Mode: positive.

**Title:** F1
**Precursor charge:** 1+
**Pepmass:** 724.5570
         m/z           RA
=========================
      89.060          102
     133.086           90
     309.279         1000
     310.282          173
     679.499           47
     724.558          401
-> Ion C38H78NO11+, likely [M+NH4]+ of C38H74O11; structure open. Estimated probability 0.94. RT = 308 s Energy setting: 30.
Candidates for C38H74O11 [M+NH4]+, with the chance of each: CCCCCCCCC=CCCCCCCCC(=O)OCCOCCOCCOCCOCCOCCOCCOCCOCCOCC (in silico) 0.18 | something else 0.82
Assigned peaks: 309.279 C20H37O2+ | 679.499 C36H71O11+ (C2H7N lost) | 724.558 C38H78NO11+ (precursor)

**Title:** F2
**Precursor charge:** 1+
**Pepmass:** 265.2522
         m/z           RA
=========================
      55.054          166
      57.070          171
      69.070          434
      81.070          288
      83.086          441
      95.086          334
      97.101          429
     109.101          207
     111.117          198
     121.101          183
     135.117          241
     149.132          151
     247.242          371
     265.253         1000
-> Ion formula C18H33O+; adduct and structure open. Estimated probability 1.00. RT = 309 s Energy setting: 30.
Assigned peaks: 55.054 C4H7+ | 57.070 C4H9+ | 69.070 C5H9+ (C13H24O lost) | 81.070 C6H9+ (C12H24O lost) | 83.086 C6H11+ (C12H22O lost) | 95.086 C7H11+ (C11H22O lost) | 97.101 C7H13+ (C11H20O lost) | 109.101 C8H13+ (C10H20O lost) | 111.117 C8H15+ (C10H18O lost) | 121.101 C9H13+ (C9H20O lost) | 135.117 C10H15+ (C8H18O lost) | 149.132 C11H17+ (C7H16O lost) | 247.242 C18H31+ (H2O lost) | 265.253 C18H33O+ (precursor)

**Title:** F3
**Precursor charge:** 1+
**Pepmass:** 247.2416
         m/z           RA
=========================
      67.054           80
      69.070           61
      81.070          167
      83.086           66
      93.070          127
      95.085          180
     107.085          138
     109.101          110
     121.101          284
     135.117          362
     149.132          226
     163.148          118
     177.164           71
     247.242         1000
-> Ion formula C18H31+; adduct and structure open. Estimated probability 1.00. RT = 309 s Energy setting: 30.
Assigned peaks: 67.054 C5H7+ (C13H24 lost) | 69.070 C5H9+ (C13H22 lost) | 81.070 C6H9+ (C12H22 lost) | 83.086 C6H11+ (C12H20 lost) | 93.070 C7H9+ (C11H22 lost) | 95.085 C7H11+ (C11H20 lost) | 107.085 C8H11+ (C10H20 lost) | 109.101 C8H13+ (C10H18 lost) | 121.101 C9H13+ (C9H18 lost) | 135.117 C10H15+ (C8H16 lost) | 149.132 C11H17+ (C7H14 lost) | 163.148 C12H19+ (C6H12 lost) | 177.164 C13H21+ (C5H10 lost) | 247.242 C18H31+ (precursor)

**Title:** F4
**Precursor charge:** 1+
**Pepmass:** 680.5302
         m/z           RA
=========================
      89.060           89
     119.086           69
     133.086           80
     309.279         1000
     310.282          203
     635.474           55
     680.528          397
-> Ion C36H74NO10+, likely [M+NH4]+ of C36H70O10; structure open. Estimated probability 0.98. RT = 309 s Energy setting: 30.
Candidates for C36H70O10 [M+NH4]+, with the chance of each: CCCCCCCCC=CCCCCCCCC(=O)OCCOCCOCCOCCOCCOCCOCCOCCOCC (in silico) 0.20 | something else 0.80
Assigned peaks: 119.086 C9H11+ | 309.279 C20H37O2+ | 635.474 C34H67O10+ (C2H7N lost) | 680.528 C36H74NO10+ (precursor)

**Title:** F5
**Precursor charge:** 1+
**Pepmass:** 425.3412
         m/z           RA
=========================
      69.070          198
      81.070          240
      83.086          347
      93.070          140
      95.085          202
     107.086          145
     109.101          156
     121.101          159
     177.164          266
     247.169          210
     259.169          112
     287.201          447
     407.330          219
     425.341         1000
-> Ion formula C29H45O2+; adduct and structure open. Estimated probability 0.99. RT = 309 s Energy setting: 30.
Assigned peaks: 69.070 C5H9+ | 81.070 C6H9+ | 83.086 C6H11+ | 93.070 C7H9+ | 95.085 C7H11+ | 107.086 C8H11+ | 109.101 C8H13+ | 121.101 C9H13+ | 177.164 C13H21+ | 247.169 C16H23O2+ (C13H22 lost) | 259.169 C17H23O2+ (C12H22 lost) | 287.201 C19H27O2+ (C10H18 lost) | 407.330 C29H43O+ (H2O lost) | 425.341 C29H45O2+ (precursor)

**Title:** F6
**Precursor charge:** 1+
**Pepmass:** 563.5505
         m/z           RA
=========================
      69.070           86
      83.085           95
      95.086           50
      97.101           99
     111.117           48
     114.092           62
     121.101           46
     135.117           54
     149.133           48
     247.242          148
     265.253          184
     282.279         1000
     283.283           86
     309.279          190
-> Ion formula C36H71N2O2+; adduct and structure open. Estimated probability 1.00. RT = 310 s Energy setting: 30.
Assigned peaks: 69.070 C5H9+ | 83.085 C6H11+ | 95.086 C7H11+ | 97.101 C7H13+ | 111.117 C8H15+ | 114.092 C6H12NO+ | 121.101 C9H13+ | 135.117 C10H15+ | 149.133 C11H17+ | 247.242 C18H31+ | 265.253 C18H33O+ | 282.279 C18H36NO+ | 309.279 C20H37O2+

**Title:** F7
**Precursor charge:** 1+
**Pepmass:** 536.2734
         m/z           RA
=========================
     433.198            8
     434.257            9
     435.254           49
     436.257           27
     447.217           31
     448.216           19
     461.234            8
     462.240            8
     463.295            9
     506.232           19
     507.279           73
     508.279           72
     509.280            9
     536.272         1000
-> No confident match or formula. RT = 310 s Energy setting: 30.

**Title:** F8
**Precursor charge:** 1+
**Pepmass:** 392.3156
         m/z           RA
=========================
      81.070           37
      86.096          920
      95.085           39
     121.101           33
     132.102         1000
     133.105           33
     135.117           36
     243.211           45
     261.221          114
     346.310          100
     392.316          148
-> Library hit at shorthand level: FA 18:3 amide of leucine | C24H41NO3 | [M+H]+. Double-bond position and branching are not determined. RT = 311 s Energy setting: 30.
Assigned peaks: 81.070 C6H9+ | 86.096 C5H12N+ | 95.085 C7H11+ | 121.101 C9H13+ | 132.102 C6H14NO2+ | 135.117 C10H15+ | 243.211 C18H27+ (C6H15NO3 lost) | 261.221 C18H29O+ (C6H13NO2 lost) | 346.310 C23H40NO+ (CH2O2 lost) | 392.316 C24H42NO3+ (precursor)

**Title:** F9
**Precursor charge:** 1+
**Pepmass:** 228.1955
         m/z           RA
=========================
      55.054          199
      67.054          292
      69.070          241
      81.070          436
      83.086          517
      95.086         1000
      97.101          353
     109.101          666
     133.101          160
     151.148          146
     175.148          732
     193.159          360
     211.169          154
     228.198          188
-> Ion formula C13H26NO2+; adduct and structure open. Estimated probability 1.00. RT = 311 s Energy setting: 30.
Assigned peaks: 55.054 C4H7+ (C9H19NO2 lost) | 67.054 C5H7+ (C8H19NO2 lost) | 69.070 C5H9+ (C8H17NO2 lost) | 81.070 C6H9+ (C7H17NO2 lost) | 83.086 C6H11+ (C7H15NO2 lost) | 95.086 C7H11+ (C6H15NO2 lost) | 97.101 C7H13+ (C6H13NO2 lost) | 109.101 C8H13+ (C5H13NO2 lost) | 133.101 C10H13+ (C3H13NO2 lost) | 151.148 C11H19+ (C2H7NO2 lost) | 175.148 C13H19+ (2 H2O + NH3 lost) | 193.159 C13H21O+ (H2O + NH3 lost) | 211.169 C13H23O2+ (NH3 lost) | 228.198 C13H26NO2+ (precursor)

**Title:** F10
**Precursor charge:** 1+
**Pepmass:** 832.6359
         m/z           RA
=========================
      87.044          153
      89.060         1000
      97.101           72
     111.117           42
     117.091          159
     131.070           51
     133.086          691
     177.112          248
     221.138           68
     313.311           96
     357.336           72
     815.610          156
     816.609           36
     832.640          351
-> Ion C42H90NO14+, likely [M+NH4]+ of C42H86O14; structure open. Class: Organooxygen compounds. Estimated probability 0.95. RT = 312 s Energy setting: 30.
Candidates for C42H86O14 [M+NH4]+, with the chance of each: CCCCCCCCCCCCCCCCOCCOCCOCCOCCOCCOCCOCCOCCOCCOCCOCCOCCOCCO 0.30 | something else 0.70
Assigned peaks: 87.044 C4H7O2+ | 89.060 C4H9O2+ | 97.101 C7H13+ | 111.117 C8H15+ | 117.091 C6H13O2+ | 131.070 C6H11O3+ | 133.086 C6H13O3+ | 177.112 C8H17O4+ | 221.138 C10H21O5+ | 313.311 C20H41O2+ | 357.336 C22H45O3+ | 815.610 C42H87O14+ (NH3 lost) | 832.640 C42H90NO14+ (precursor)

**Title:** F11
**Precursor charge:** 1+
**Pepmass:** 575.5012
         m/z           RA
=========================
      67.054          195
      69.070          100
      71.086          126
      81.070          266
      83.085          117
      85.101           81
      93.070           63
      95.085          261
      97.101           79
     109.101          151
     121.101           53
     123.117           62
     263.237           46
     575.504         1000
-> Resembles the [M+H-H2O]+ spectrum of DG 34:1 (m/z 577.5190); the precursor differs by -H2. 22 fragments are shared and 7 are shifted. That gives C37H67O4+. The formula is firmer than the structure. RT = 312 s Energy setting: 30.
Assigned peaks: 67.054 C5H7+ | 69.070 C5H9+ | 71.086 C5H11+ | 81.070 C6H9+ | 83.085 C6H11+ | 85.101 C6H13+ | 93.070 C7H9+ | 95.085 C7H11+ | 97.101 C7H13+ | 109.101 C8H13+ | 121.101 C9H13+ | 123.117 C9H15+ | 263.237 C18H31O+ | 575.504 C37H67O4+ (precursor)

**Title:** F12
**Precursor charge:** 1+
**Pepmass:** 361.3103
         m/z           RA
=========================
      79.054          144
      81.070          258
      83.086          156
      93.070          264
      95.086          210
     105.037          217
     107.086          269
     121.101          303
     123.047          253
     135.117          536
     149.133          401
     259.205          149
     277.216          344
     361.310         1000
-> Ion C24H41O2+, likely [M+H]+ of C24H40O2; structure open. Estimated probability 0.77. RT = 312 s Energy setting: 30.
Assigned peaks: 79.054 C6H7+ | 81.070 C6H9+ | 83.086 C6H11+ | 93.070 C7H9+ | 95.086 C7H11+ | 107.086 C8H11+ | 121.101 C9H13+ | 135.117 C10H15+ | 149.133 C11H17+ | 259.205 C18H27O+ (C6H14O lost) | 277.216 C18H29O2+ (C6H12 lost) | 361.310 C24H41O2+ (precursor)

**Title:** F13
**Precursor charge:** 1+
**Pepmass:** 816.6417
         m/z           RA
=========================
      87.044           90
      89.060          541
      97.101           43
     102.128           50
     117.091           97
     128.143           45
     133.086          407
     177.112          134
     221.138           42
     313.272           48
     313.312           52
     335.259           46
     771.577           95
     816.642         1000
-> Ion C42H90NO13+, likely [M+NH4]+ of C42H86O13; structure open. Estimated probability 0.91. RT = 313 s Energy setting: 30.
Candidates for C42H86O13 [M+NH4]+, with the chance of each: CCCCCCCCCCCCCCCCCCOCCOCCOCCOCCOCCOCCOCCOCCOCCOCCOCCOCCO 0.48 | CCCCCCCCC(CCCCCCCC)COCCOCCOCCOCCOCCOCCOCCOCCOCCOCCOCCOCCO 0.03 | something else 0.49
Assigned peaks: 87.044 C4H7O2+ | 89.060 C4H9O2+ | 97.101 C7H13+ | 117.091 C6H13O2+ | 133.086 C6H13O3+ | 177.112 C8H17O4+ | 221.138 C10H21O5+ | 335.259 C21H35O3+ | 816.642 C42H90NO13+ (precursor)

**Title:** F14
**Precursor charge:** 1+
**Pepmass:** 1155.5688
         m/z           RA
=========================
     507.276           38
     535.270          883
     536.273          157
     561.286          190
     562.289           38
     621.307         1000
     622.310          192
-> Unknown. RT = 313 s Energy setting: 30.

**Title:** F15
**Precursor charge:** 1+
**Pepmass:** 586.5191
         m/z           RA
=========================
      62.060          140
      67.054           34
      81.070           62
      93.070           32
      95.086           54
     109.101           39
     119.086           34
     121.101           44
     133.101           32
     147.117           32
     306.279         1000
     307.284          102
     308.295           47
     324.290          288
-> Ion C38H68NO3+, likely [M+H]+ of C38H67NO3; structure open. Estimated probability 0.90. RT = 315 s Energy setting: 30.
Candidates for C38H67NO3 [M+H]+, with the chance of each: CCCCCC=CCC=CCCCCCCCC(=O)NCCOC(=O)CCCCCCCC=CCC=CCCCCC (in silico) 0.17 | CCCCCC=CCC=CCCCCCCCC(=O)N(CCO)C(=O)CCCCCCCC=CCC=CCCCCC 0.14 | something else 0.69
Assigned peaks: 62.060 C2H8NO+ | 81.070 C6H9+ | 95.086 C7H11+ | 121.101 C9H13+ | 306.279 C20H36NO+ | 308.295 C20H38NO+ | 324.290 C20H38NO2+

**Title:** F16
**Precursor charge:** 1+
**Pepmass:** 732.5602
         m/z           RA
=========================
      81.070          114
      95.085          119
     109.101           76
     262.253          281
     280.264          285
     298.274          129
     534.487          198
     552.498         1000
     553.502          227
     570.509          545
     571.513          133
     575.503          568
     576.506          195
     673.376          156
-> Ion C40H78NO10+, likely [M+H]+ of C40H77NO10; structure open. Estimated probability 0.91. RT = 315 s Energy setting: 30.
Assigned peaks: 81.070 C6H9+ | 95.085 C7H11+ | 109.101 C8H13+ | 262.253 C18H32N+ | 280.264 C18H34NO+ | 298.274 C18H36NO2+ | 534.487 C34H64NO3+ (C6H14O7 lost) | 552.498 C34H66NO4+ (C6H12O6 lost) | 570.509 C34H68NO5+ (C6H10O5 lost) | 575.503 C37H67O4+ (C3H11NO6 lost)

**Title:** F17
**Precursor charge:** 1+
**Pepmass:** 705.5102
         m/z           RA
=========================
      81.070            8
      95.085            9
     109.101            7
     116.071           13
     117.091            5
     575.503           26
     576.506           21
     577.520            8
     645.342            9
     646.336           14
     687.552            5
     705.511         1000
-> Ion C36H74NaO11+, likely [M+Na]+ of C36H74O11; structure open. Class: Organooxygen compounds. This ion alone may not settle the call. Estimated probability 0.90. RT = 315 s Energy setting: 30.
Assigned peaks: 81.070 C6H9+ | 95.085 C7H11+ | 109.101 C8H13+ | 117.091 C6H13O2+ | 705.511 C36H74NaO11+ (precursor)

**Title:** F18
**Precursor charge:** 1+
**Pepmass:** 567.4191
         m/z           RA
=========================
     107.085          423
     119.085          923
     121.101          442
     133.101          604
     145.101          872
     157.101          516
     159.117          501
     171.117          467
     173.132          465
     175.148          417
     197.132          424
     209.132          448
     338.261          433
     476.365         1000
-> Formula C40H54O2 ([M+H]+), rings plus double bonds: 14. No structure assigned. RT = 316 s Energy setting: 30.
Assigned peaks: 107.085 C8H11+ | 119.085 C9H11+ | 121.101 C9H13+ | 133.101 C10H13+ | 145.101 C11H13+ | 157.101 C12H13+ | 159.117 C12H15+ | 171.117 C13H15+ | 173.132 C13H17+ | 175.148 C13H19+ | 197.132 C15H17+ | 209.132 C16H17+ | 338.261 C24H34O+• | 476.365 C33H48O2+•

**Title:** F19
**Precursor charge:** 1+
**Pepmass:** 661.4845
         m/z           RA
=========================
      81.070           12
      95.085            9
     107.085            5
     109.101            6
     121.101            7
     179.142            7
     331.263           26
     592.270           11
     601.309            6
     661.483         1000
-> Ion C34H70NaO10+, likely [M+Na]+ of C34H70O10; structure open. Class: Organooxygen compounds. This ion alone may not settle the call. Estimated probability 0.91. RT = 316 s Energy setting: 30.
Assigned peaks: 81.070 C6H9+ | 95.085 C7H11+ | 107.085 C8H11+ | 109.101 C8H13+ | 121.101 C9H13+ | 179.142 C12H19O+ | 331.263 C22H35O2+ | 661.483 C34H70NaO10+ (precursor)

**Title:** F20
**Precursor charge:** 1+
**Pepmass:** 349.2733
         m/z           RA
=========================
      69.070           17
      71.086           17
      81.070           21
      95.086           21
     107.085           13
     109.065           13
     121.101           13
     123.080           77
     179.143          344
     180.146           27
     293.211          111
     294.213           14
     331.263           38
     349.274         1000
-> Ion C22H37O3+, likely [M+H]+ of C22H36O3; structure open. Estimated probability 0.79. RT = 317 s Energy setting: 30.
Candidates for C22H36O3 [M+H]+, with the chance of each: 12,15-Epoxy-13,14-dimethyleicosa-10,12,14-trienoic acid, CCCCCc1oc(C=CCCCCCCCCC(=O)O)c(C)c1C 0.38 | something else 0.62
Assigned peaks: 69.070 C5H9+ | 71.086 C5H11+ | 81.070 C6H9+ | 95.086 C7H11+ | 123.080 C8H11O+ | 179.143 C12H19O+ (C10H18O2 lost) | 293.211 C18H29O3+ (C4H8 lost) | 331.263 C22H35O2+ (H2O lost) | 349.274 C22H37O3+ (precursor)

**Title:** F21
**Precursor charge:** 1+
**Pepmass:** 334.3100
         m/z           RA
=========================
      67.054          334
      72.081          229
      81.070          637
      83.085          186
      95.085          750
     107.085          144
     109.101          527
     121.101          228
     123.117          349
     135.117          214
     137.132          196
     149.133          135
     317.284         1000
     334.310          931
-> Ion formula C22H40NO+; adduct and structure open. Estimated probability 1.00. RT = 317 s Energy setting: 30.
Assigned peaks: 67.054 C5H7+ | 72.081 C4H10N+ | 81.070 C6H9+ | 83.085 C6H11+ | 95.085 C7H11+ | 107.085 C8H11+ | 109.101 C8H13+ | 121.101 C9H13+ | 123.117 C9H15+ | 135.117 C10H15+ (C12H25NO lost) | 137.132 C10H17+ (C12H23NO lost) | 149.133 C11H17+ (C11H23NO lost) | 317.284 C22H37O+ (NH3 lost) | 334.310 C22H40NO+ (precursor)

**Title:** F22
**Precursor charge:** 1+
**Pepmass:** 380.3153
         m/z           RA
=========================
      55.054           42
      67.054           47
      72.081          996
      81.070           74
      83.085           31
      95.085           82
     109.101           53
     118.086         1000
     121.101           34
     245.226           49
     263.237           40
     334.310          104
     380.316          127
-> Ion C23H42NO3+, likely [M+H]+ of C23H41NO3; structure open. Estimated probability 0.97. RT = 317 s Energy setting: 30.
Assigned peaks: 55.054 C4H7+ | 67.054 C5H7+ | 72.081 C4H10N+ | 81.070 C6H9+ | 95.085 C7H11+ | 109.101 C8H13+ | 118.086 C5H12NO2+ | 245.226 C18H29+ (C5H13NO3 lost) | 263.237 C18H31O+ (C5H11NO2 lost) | 334.310 C22H40NO+ (CH2O2 lost) | 380.316 C23H42NO3+ (precursor)

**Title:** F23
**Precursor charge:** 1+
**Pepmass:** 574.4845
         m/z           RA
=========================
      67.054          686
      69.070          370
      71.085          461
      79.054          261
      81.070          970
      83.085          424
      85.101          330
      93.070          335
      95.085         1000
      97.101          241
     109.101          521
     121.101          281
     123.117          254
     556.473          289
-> Formula C36H63NO4 ([M+H]+), rings plus double bonds: 6. No structure assigned. RT = 317 s Energy setting: 30.
Assigned peaks: 67.054 C5H7+ | 69.070 C5H9+ | 71.085 C5H11+ | 79.054 C6H7+ | 81.070 C6H9+ | 83.085 C6H11+ | 85.101 C6H13+ | 93.070 C7H9+ | 95.085 C7H11+ | 97.101 C7H13+ | 109.101 C8H13+ | 121.101 C9H13+ | 123.117 C9H15+ | 556.473 C36H62NO3+ (H2O lost)

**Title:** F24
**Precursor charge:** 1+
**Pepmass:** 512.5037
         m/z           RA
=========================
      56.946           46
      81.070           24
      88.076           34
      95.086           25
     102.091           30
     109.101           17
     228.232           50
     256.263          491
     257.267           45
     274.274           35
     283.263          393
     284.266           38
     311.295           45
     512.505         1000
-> Ion formula C32H66NO3+; adduct and structure open. Estimated probability 0.99. RT = 317 s Energy setting: 30.
Assigned peaks: 81.070 C6H9+ | 88.076 C4H10NO+ | 95.086 C7H11+ | 102.091 C5H12NO+ | 228.232 C14H30NO+ | 256.263 C16H34NO+ | 274.274 C16H36NO2+ | 283.263 C18H35O2+ | 311.295 C20H39O2+ | 512.505 C32H66NO3+ (precursor)

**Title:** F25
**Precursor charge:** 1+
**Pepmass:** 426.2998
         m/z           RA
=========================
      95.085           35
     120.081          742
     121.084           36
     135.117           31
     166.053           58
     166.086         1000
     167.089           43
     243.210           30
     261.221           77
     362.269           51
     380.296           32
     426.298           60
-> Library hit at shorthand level: FA 18:3 amide of phenylalanine | C27H39NO3 | [M+H]+. RT = 318 s Energy setting: 30.
Assigned peaks: 95.085 C7H11+ | 120.081 C8H10N+ | 135.117 C10H15+ | 166.086 C9H12NO2+ | 243.210 C18H27+ (C9H13NO3 lost) | 261.221 C18H29O+ (C9H11NO2 lost) | 380.296 C26H38NO+ (CH2O2 lost) | 426.298 C27H40NO3+ (precursor)

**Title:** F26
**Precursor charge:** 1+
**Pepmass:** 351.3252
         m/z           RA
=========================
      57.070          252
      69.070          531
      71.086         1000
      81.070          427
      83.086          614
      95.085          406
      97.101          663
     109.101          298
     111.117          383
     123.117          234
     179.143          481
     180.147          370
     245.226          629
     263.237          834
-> Tentative composition C23H43O2+. Estimated probability 0.69. RT = 319 s Energy setting: 30.
Assigned peaks: 57.070 C4H9+ | 69.070 C5H9+ | 71.086 C5H11+ | 81.070 C6H9+ | 83.086 C6H11+ | 95.085 C7H11+ | 97.101 C7H13+ | 109.101 C8H13+ | 111.117 C8H15+ | 123.117 C9H15+ | 179.143 C12H19O+ (C11H24O lost) | 263.237 C18H31O+ (C5H12O lost)

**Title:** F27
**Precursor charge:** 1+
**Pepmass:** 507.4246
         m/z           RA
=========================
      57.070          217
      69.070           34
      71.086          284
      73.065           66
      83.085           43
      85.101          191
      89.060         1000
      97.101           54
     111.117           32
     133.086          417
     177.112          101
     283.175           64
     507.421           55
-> Ion formula C28H59O7+; adduct and structure open. Estimated probability 0.96. RT = 319 s Energy setting: 30.
Assigned peaks: 57.070 C4H9+ | 71.086 C5H11+ | 73.065 C4H9O+ | 83.085 C6H11+ | 85.101 C6H13+ | 97.101 C7H13+ | 283.175 C12H27O7+ | 507.421 C28H59O7+ (precursor)

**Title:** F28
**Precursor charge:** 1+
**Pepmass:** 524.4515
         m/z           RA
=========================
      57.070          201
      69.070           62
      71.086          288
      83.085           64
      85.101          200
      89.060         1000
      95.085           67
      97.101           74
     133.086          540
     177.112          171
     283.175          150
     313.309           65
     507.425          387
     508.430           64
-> Ion C28H62NO7+, likely [M+NH4]+ of C28H58O7; structure open. Class: Organooxygen compounds. Estimated probability 0.98. RT = 320 s Energy setting: 30.
Candidates for C28H58O7 [M+NH4]+, with the chance of each: CCCCCCCCCCCCCCCCOCCOCCOCCOCCOCCOCCO 0.49 | something else 0.51
Assigned peaks: 57.070 C4H9+ | 69.070 C5H9+ | 71.086 C5H11+ | 83.085 C6H11+ | 85.101 C6H13+ | 95.085 C7H11+ | 97.101 C7H13+ | 283.175 C12H27O7+ | 507.425 C28H59O7+ (NH3 lost)

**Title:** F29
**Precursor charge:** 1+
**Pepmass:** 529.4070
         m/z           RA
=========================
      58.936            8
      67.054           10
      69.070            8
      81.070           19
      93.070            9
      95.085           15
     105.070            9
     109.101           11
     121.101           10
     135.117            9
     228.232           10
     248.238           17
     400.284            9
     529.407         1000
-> Ion C28H58NaO7+, likely [M+Na]+ of C28H58O7; structure open. Class: Organooxygen compounds. This ion alone may not settle the call. Estimated probability 0.92. RT = 320 s Energy setting: 30.
Assigned peaks: 67.054 C5H7+ | 69.070 C5H9+ | 81.070 C6H9+ | 93.070 C7H9+ | 95.085 C7H11+ | 105.070 C8H9+ | 109.101 C8H13+ | 121.101 C9H13+ | 135.117 C10H15+ | 529.407 C28H58NaO7+ (precursor)

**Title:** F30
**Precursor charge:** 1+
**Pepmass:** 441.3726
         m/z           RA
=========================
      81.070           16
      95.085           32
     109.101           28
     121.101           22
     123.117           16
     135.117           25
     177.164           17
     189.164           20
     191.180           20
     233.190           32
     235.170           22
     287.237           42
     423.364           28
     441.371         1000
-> Putatively 11-oxo-alpha-amyrin (C30H48O2, [M+H]+): CC1CCC2(C)CCC3(C)C(=CC(=O)C4C5(C)CCC(O)C(C)(C)C5CCC43C)C2C1C Isomers are not excluded. RT = 321 s Energy setting: 30.
Assigned peaks: 81.070 C6H9+ | 95.085 C7H11+ | 109.101 C8H13+ | 121.101 C9H13+ | 123.117 C9H15+ | 135.117 C10H15+ | 177.164 C13H21+ | 189.164 C14H21+ | 191.180 C14H23+ | 233.190 C16H25O+ | 235.170 C15H23O2+ | 287.237 C20H31O+ (C10H18O lost) | 423.364 C30H47O+ (H2O lost) | 441.371 C30H49O2+ (precursor)

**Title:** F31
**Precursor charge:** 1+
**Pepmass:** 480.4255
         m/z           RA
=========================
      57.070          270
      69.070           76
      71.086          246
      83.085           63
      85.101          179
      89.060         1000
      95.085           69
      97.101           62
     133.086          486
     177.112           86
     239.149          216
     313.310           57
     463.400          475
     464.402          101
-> Ion C26H58NO6+, likely [M+NH4]+ of C26H54O6; structure open. Estimated probability 0.97. RT = 321 s Energy setting: 30.
Candidates for C26H54O6 [M+NH4]+, with the chance of each: 2-[2-[2-[2-(2-hexadecoxyethoxy)ethoxy]ethoxy]ethoxy]ethanol, CCCCCCCCCCCCCCCCOCCOCCOCCOCCOCCO 0.48 | something else 0.52
Assigned peaks: 57.070 C4H9+ | 69.070 C5H9+ | 71.086 C5H11+ | 83.085 C6H11+ | 85.101 C6H13+ | 95.085 C7H11+ | 97.101 C7H13+ | 239.149 C10H23O6+ | 463.400 C26H55O6+ (NH3 lost)

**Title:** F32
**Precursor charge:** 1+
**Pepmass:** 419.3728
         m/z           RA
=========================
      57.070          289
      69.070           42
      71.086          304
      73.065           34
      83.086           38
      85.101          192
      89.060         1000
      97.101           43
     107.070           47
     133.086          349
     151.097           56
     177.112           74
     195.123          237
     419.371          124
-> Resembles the [M+H]+ spectrum of 3,6,9,12-Tetraoxatetracosan-1-ol (CCCCCCCCCCCCOCCOCCOCCOCCO, m/z 363.3105); the precursor differs by +C4H8. 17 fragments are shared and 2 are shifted. So [M+H]+ of C24H50O5. Likely change: C4H8 more (longer chain). The scaffold is a hypothesis. RT = 322 s Energy setting: 30.
Assigned peaks: 57.070 C4H9+ | 69.070 C5H9+ | 71.086 C5H11+ | 73.065 C4H9O+ | 83.086 C6H11+ | 85.101 C6H13+ | 97.101 C7H13+ | 107.070 C4H11O3+ | 151.097 C6H15O4+ | 195.123 C8H19O5+ | 419.371 C24H51O5+ (precursor)

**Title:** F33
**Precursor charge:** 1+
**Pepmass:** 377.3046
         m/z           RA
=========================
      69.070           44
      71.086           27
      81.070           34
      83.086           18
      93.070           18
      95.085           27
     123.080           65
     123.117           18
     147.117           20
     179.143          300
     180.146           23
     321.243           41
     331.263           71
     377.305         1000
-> Ion formula C24H41O3+; adduct and structure open. Estimated probability 0.99. RT = 323 s Energy setting: 30.
Assigned peaks: 69.070 C5H9+ | 71.086 C5H11+ | 81.070 C6H9+ | 83.086 C6H11+ | 93.070 C7H9+ | 95.085 C7H11+ | 123.080 C8H11O+ | 123.117 C9H15+ | 147.117 C11H15+ | 179.143 C12H19O+ (C12H22O2 lost) | 321.243 C20H33O3+ (C4H8 lost) | 331.263 C22H35O2+ (C2H6O lost) | 377.305 C24H41O3+ (precursor)

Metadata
Sample origin: Medicago sativa (alfalfa silage)
Acquired on: Thermo Orbitrap Exploris 120
This injection: material: alfalfa silage; treatment: no inoculation (water spray control); method: positive mode; factor: No inoculation; sample source: CK Silage; chromatography: Reversed phase; Phenomenex Kinetex HILIC (50 x 2.1 mm, 2.6 μm)
Project: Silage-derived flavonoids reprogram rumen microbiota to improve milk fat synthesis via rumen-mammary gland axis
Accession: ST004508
